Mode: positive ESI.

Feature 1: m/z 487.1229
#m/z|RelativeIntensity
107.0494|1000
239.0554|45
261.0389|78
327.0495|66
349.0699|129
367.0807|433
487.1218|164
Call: Composition C24H23O11+; not identified further. Estimated probability 0.94. RT = 4.0 min.
Fragment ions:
487.1218 = C24H23O11+ precursor
367.0807 = C20H15O7+
349.0699 = C20H13O6+
327.0495 = C17H11O7+
261.0389 = C13H9O6+
239.0554 = C11H11O6+
107.0494 = C7H7O+

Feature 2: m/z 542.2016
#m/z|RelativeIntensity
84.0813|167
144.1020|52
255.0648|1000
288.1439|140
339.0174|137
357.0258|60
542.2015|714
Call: Ion C28H32NO10+, likely [M+H]+ of C28H31NO10; structure open. Likely class: Isoflavonoids. Estimated probability 0.97. RT = 4.0 min.
Fragment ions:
542.2015 = C28H32NO10+ precursor
288.1439 = C13H22NO6+
255.0648 = C15H11O4+
144.1020 = C7H14NO2+
84.0813 = C5H10N+

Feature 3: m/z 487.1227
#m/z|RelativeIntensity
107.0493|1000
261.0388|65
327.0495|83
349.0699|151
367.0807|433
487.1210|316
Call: Composition C24H23O11+; not identified further. Estimated probability 0.94. RT = 4.0 min.
Fragment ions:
487.1210 = C24H23O11+ precursor
367.0807 = C20H15O7+
349.0699 = C20H13O6+
327.0495 = C17H11O7+
261.0388 = C13H9O6+
107.0493 = C7H7O+

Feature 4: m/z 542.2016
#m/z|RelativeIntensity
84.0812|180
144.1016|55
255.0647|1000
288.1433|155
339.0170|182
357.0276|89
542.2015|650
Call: Ion C28H32NO10+, likely [M+H]+ of C28H31NO10; structure open. Estimated probability 0.96. RT = 4.0 min.
Fragment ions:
542.2015 = C28H32NO10+ precursor
288.1433 = C13H22NO6+
255.0647 = C15H11O4+
144.1016 = C7H14NO2+
84.0812 = C5H10N+

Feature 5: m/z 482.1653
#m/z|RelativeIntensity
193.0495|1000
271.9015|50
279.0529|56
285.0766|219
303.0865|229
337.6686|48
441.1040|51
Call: Ion C22H28NO11+, likely [M+NH4]+ of C22H24O11; structure open. Estimated probability 0.99. RT = 4.0 min.
Fragment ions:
303.0865 = C16H15O6+
285.0766 = C16H13O5+
193.0495 = C10H9O4+

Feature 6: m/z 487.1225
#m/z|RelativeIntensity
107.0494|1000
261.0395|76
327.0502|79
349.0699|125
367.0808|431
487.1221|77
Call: Composition C24H23O11+; not identified further. Estimated probability 0.94. RT = 4.0 min.
Fragment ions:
487.1221 = C24H23O11+ precursor
367.0808 = C20H15O7+
349.0699 = C20H13O6+
327.0502 = C17H11O7+
261.0395 = C13H9O6+
107.0494 = C7H7O+

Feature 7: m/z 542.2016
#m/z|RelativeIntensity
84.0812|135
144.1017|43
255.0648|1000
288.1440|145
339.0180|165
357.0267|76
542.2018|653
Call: Ion C28H32NO10+, likely [M+H]+ of C28H31NO10; structure open. Likely class: Isoflavonoids. Estimated probability 0.97. RT = 4.0 min.
Fragment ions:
542.2018 = C28H32NO10+ precursor
288.1440 = C13H22NO6+
255.0648 = C15H11O4+
144.1017 = C7H14NO2+
84.0812 = C5H10N+

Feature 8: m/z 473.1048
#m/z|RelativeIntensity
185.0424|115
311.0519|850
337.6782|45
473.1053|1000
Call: Composition C21H22NaO11+; not identified further. Estimated probability 0.95. RT = 4.0 min.
Fragment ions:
473.1053 = C21H22NaO11+ precursor
311.0519 = C15H12NaO6+
185.0424 = C6H10NaO5+
Structure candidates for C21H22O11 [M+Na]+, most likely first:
Hovetrichoside C, O=C1c2c(OC3OC(CO)C(O)C(O)C3O)cc(O)cc2OC1(O)Cc1ccc(O)cc1 (0.14)
Maesopsin 6-glucopyranoside, O=C1c2c(O)cc(OC3OC(CO)C(O)C(O)C3O)cc2OC1(O)Cc1ccc(O)cc1 (0.08)
other (0.78)

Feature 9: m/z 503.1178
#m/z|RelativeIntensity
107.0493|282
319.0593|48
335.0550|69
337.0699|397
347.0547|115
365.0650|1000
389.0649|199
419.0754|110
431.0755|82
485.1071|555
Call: Composition C24H23O12+; not identified further. Likely class: Anthracenes. Estimated probability 0.97. RT = 4.0 min.
Fragment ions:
485.1071 = C24H21O11+ loss of H2O
431.0755 = C24H15O8+ loss of H8O4
419.0754 = C23H15O8+ loss of CH8O4
389.0649 = C22H13O7+
365.0650 = C20H13O7+
337.0699 = C19H13O6+
335.0550 = C19H11O6+
319.0593 = C19H11O5+
107.0493 = C7H7O+

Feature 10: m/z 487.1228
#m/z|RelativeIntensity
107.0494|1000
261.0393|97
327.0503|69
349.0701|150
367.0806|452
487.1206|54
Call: Composition C24H23O11+; not identified further. Estimated probability 0.94. RT = 4.0 min.
Fragment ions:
487.1206 = C24H23O11+ precursor
367.0806 = C20H15O7+
349.0701 = C20H13O6+
327.0503 = C17H11O7+
261.0393 = C13H9O6+
107.0494 = C7H7O+

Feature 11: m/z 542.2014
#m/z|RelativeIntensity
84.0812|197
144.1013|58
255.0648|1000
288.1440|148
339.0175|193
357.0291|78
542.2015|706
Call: Ion C28H32NO10+, likely [M+H]+ of C28H31NO10; structure open. Likely class: Isoflavonoids. Estimated probability 0.97. RT = 4.0 min.
Fragment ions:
542.2015 = C28H32NO10+ precursor
288.1440 = C13H22NO6+
255.0648 = C15H11O4+
144.1013 = C7H14NO2+
84.0812 = C5H10N+

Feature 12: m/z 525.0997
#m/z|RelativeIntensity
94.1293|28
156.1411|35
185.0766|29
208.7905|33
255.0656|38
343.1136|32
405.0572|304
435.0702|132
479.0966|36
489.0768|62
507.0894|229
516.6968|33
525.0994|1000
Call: Ion C24H22NaO12+, likely [M+Na]+ of C24H22O12; structure open. Estimated probability 0.94. RT = 4.0 min.
Fragment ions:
525.0994 = C24H22NaO12+ precursor
507.0894 = C24H20NaO11+ loss of H2O
479.0966 = C23H20NaO10+ loss of CH2O2
405.0572 = C20H14NaO8+
255.0656 = C15H11O4+

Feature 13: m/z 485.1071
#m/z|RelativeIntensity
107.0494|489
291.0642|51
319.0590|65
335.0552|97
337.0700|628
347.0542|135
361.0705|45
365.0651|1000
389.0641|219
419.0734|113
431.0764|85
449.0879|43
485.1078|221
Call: Composition C24H21O11+; not identified further. Estimated probability 0.98. RT = 4.1 min.
Fragment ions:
485.1078 = C24H21O11+ precursor
449.0879 = C24H17O9+ loss of 2 H2O
431.0764 = C24H15O8+ loss of 3 H2O
389.0641 = C22H13O7+ loss of C2H8O4
365.0651 = C20H13O7+
361.0705 = C21H13O6+
347.0542 = C20H11O6+
337.0700 = C19H13O6+
335.0552 = C19H11O6+
319.0590 = C19H11O5+
291.0642 = C18H11O4+
107.0494 = C7H7O+

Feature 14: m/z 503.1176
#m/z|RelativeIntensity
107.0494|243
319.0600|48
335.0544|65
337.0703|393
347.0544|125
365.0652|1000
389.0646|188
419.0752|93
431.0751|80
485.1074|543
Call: Composition C24H23O12+; not identified further. Likely class: Anthracenes. Estimated probability 0.97. RT = 4.1 min.
Fragment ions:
485.1074 = C24H21O11+ loss of H2O
431.0751 = C24H15O8+ loss of H8O4
419.0752 = C23H15O8+ loss of CH8O4
389.0646 = C22H13O7+
365.0652 = C20H13O7+
337.0703 = C19H13O6+
335.0544 = C19H11O6+
319.0600 = C19H11O5+
107.0494 = C7H7O+

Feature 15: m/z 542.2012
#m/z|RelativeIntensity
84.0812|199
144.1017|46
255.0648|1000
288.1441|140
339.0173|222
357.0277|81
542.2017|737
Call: Ion C28H32NO10+, likely [M+H]+ of C28H31NO10; structure open. Estimated probability 0.96. RT = 4.1 min.
Fragment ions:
542.2017 = C28H32NO10+ precursor
288.1441 = C13H22NO6+
255.0648 = C15H11O4+
144.1017 = C7H14NO2+
84.0812 = C5H10N+

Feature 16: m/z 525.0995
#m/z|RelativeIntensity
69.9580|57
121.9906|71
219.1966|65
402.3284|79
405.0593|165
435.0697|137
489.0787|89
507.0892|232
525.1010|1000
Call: Ion C24H22NaO12+, likely [M+Na]+ of C24H22O12; structure open. Estimated probability 0.92. RT = 4.1 min.
Fragment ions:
525.1010 = C24H22NaO12+ precursor
507.0892 = C24H20NaO11+ loss of H2O

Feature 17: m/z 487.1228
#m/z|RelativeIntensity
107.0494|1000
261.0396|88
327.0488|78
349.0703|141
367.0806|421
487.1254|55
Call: Composition C24H23O11+; not identified further. Estimated probability 0.94. RT = 4.1 min.
Fragment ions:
487.1254 = C24H23O11+ precursor
367.0806 = C20H15O7+
349.0703 = C20H13O6+
327.0488 = C17H11O7+
261.0396 = C13H9O6+
107.0494 = C7H7O+

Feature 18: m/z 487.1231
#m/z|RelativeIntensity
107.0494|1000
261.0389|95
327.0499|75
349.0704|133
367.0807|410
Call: Composition C24H23O11+; not identified further. Estimated probability 0.94. RT = 4.1 min.
Fragment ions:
367.0807 = C20H15O7+
349.0704 = C20H13O6+
327.0499 = C17H11O7+
261.0389 = C13H9O6+
107.0494 = C7H7O+

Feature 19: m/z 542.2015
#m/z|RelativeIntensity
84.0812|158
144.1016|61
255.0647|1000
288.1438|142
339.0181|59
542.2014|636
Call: Ion C28H32NO10+, likely [M+H]+ of C28H31NO10; structure open. Likely class: Isoflavonoids. Estimated probability 0.97. RT = 4.1 min.
Fragment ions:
542.2014 = C28H32NO10+ precursor
288.1438 = C13H22NO6+
255.0647 = C15H11O4+
144.1016 = C7H14NO2+
84.0812 = C5H10N+

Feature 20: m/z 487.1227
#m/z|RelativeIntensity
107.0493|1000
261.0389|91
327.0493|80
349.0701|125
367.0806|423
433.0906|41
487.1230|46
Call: Composition C24H23O11+; not identified further. Estimated probability 0.94. RT = 4.1 min.
Fragment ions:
487.1230 = C24H23O11+ precursor
433.0906 = C24H17O8+ loss of 3 H2O
367.0806 = C20H15O7+
349.0701 = C20H13O6+
327.0493 = C17H11O7+
261.0389 = C13H9O6+
107.0493 = C7H7O+

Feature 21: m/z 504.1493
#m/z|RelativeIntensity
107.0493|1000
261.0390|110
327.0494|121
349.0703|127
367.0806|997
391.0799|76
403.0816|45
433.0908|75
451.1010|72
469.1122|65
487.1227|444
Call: Formula C24H22O11 ([M+NH4]+), rings plus double bonds: 14. No structure assigned. RT = 4.1 min.
Fragment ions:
487.1227 = C24H23O11+ loss of NH3
469.1122 = C24H21O10+ loss of H2O + NH3
451.1010 = C24H19O9+ loss of 2 H2O + NH3
433.0908 = C24H17O8+ loss of H9NO3
403.0816 = C23H15O7+
391.0799 = C22H15O7+
367.0806 = C20H15O7+
327.0494 = C17H11O7+
261.0390 = C13H9O6+
107.0493 = C7H7O+

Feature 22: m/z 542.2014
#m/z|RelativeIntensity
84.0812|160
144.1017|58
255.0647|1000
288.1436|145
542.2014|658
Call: Composition C28H32NO10+; not identified further. Likely class: Isoflavonoids. Estimated probability 0.99. RT = 4.1 min.
Fragment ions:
542.2014 = C28H32NO10+ precursor
288.1436 = C13H22NO6+
255.0647 = C15H11O4+
144.1017 = C7H14NO2+
84.0812 = C5H10N+

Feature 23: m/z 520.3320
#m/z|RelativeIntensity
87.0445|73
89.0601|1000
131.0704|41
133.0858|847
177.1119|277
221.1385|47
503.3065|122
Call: Putatively undecaethylene glycol (C22H46O12, [M+NH4]+): OCCOCCOCCOCCOCCOCCOCCOCCOCCOCCOCCO. RT = 4.1 min.
Fragment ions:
503.3065 = C22H47O12+ loss of NH3
221.1385 = C10H21O5+ (*CCOCCOCCOCCOCCO)
177.1119 = C8H17O4+ (*CCOCCOCCOCCO)
133.0858 = C6H13O3+ (*CCOCCOCCO)
131.0704 = C6H11O3+
89.0601 = C4H9O2+ (*CCOCCO)
87.0445 = C4H7O2+

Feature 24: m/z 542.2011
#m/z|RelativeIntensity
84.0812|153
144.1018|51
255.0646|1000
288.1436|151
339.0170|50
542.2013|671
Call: Ion C28H32NO10+, likely [M+H]+ of C28H31NO10; structure open. Likely class: Isoflavonoids. Estimated probability 0.97. RT = 4.2 min.
Fragment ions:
542.2013 = C28H32NO10+ precursor
288.1436 = C13H22NO6+
255.0646 = C15H11O4+
144.1018 = C7H14NO2+
84.0812 = C5H10N+

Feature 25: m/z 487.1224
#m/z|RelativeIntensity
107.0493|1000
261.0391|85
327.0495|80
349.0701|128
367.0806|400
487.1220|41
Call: Composition C24H23O11+; not identified further. Estimated probability 0.94. RT = 4.2 min.
Fragment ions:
487.1220 = C24H23O11+ precursor
367.0806 = C20H15O7+
349.0701 = C20H13O6+
327.0495 = C17H11O7+
261.0391 = C13H9O6+
107.0493 = C7H7O+

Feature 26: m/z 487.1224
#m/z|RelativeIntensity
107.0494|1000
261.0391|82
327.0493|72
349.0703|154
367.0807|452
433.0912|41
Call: Composition C24H23O11+; not identified further. Estimated probability 0.94. RT = 4.2 min.
Fragment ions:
433.0912 = C24H17O8+ loss of 3 H2O
367.0807 = C20H15O7+
349.0703 = C20H13O6+
327.0493 = C17H11O7+
261.0391 = C13H9O6+
107.0494 = C7H7O+

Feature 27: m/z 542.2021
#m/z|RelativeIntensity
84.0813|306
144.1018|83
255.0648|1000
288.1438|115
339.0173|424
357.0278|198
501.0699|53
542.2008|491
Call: Ion C28H32NO10+, likely [M+H]+ of C28H31NO10; structure open. Estimated probability 0.94. RT = 4.2 min.
Fragment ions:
542.2008 = C28H32NO10+ precursor
288.1438 = C13H22NO6+
255.0648 = C15H11O4+
144.1018 = C7H14NO2+
84.0813 = C5H10N+

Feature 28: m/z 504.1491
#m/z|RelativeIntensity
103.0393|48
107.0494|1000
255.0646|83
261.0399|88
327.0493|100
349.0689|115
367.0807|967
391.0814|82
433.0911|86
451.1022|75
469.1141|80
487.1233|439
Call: Best formula C24H22O11 as [M+NH4]+; not identified further. RT = 4.2 min.
Fragment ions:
487.1233 = C24H23O11+ loss of NH3
469.1141 = C24H21O10+ loss of H2O + NH3
451.1022 = C24H19O9+ loss of 2 H2O + NH3
433.0911 = C24H17O8+ loss of H9NO3
391.0814 = C22H15O7+
367.0807 = C20H15O7+
327.0493 = C17H11O7+
261.0399 = C13H9O6+
255.0646 = C15H11O4+
107.0494 = C7H7O+
103.0393 = C4H7O3+

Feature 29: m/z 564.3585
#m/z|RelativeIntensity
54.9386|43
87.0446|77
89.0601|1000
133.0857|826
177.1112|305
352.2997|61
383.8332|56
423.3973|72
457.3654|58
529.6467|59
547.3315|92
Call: Best structure, with high confidence: dodecaethylene glycol, OCCOCCOCCOCCOCCOCCOCCOCCOCCOCCOCCOCCO (C24H50O13, [M+NH4]+). Estimated probability 0.96. RT = 4.3 min.
Fragment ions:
547.3315 = C24H51O13+ loss of NH3
177.1112 = C8H17O4+ (*CCOCCOCCOCCO)
133.0857 = C6H13O3+ (*CCOCCOCCO)
89.0601 = C4H9O2+ (*CCOCCO)
87.0446 = C4H7O2+
Structure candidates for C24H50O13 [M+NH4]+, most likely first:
dodecaethylene glycol, OCCOCCOCCOCCOCCOCCOCCOCCOCCOCCOCCOCCO (0.96)
other (0.04)

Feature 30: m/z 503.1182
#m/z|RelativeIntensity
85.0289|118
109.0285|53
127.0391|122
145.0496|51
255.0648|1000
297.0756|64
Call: Composition C24H23O12+; not identified further. Likely class: Isoflavonoids. Estimated probability 1.00. RT = 4.3 min.
Fragment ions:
297.0756 = C17H13O5+
255.0648 = C15H11O4+
145.0496 = C6H9O4+
127.0391 = C6H7O3+
109.0285 = C6H5O2+
85.0289 = C4H5O2+

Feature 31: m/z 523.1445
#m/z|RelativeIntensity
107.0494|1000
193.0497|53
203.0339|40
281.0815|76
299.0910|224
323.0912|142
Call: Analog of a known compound (O=C(Cc1ccc(O)cc1)C(O)c1ccc(O)c(C2OC(CO)C(O)C(O)C2O)c1O); mass difference +86.0004, +C3H2O3. That gives C24H26O13 ([M+H]+). The formula is firmer than the structure. RT = 4.3 min.
Fragment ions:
323.0912 = C19H15O5+
299.0910 = C17H15O5+
281.0815 = C17H13O4+
203.0339 = C11H7O4+
193.0497 = C10H9O4+
107.0494 = C7H7O+

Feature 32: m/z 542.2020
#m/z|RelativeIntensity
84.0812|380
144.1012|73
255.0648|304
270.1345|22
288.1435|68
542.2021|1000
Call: Ion C28H32NO10+, likely [M+H]+ of C28H31NO10; structure open. Likely class: Isoflavonoids. Estimated probability 0.96. RT = 4.3 min.
Fragment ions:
542.2021 = C28H32NO10+ precursor
288.1435 = C13H22NO6+
270.1345 = C13H20NO5+
255.0648 = C15H11O4+
144.1012 = C7H14NO2+
84.0812 = C5H10N+

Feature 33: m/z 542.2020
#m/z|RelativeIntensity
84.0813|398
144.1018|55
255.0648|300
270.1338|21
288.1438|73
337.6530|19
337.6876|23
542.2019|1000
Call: Ion C28H32NO10+, likely [M+H]+ of C28H31NO10; structure open. Likely class: Isoflavonoids. Estimated probability 0.94. RT = 4.4 min.
Fragment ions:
542.2019 = C28H32NO10+ precursor
288.1438 = C13H22NO6+
270.1338 = C13H20NO5+
255.0648 = C15H11O4+
144.1018 = C7H14NO2+
84.0813 = C5H10N+

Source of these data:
Source given for the study: Viridiplantae
MS platform: Orbitrap Fusion
Setting: botanical garden, adult live plants
Data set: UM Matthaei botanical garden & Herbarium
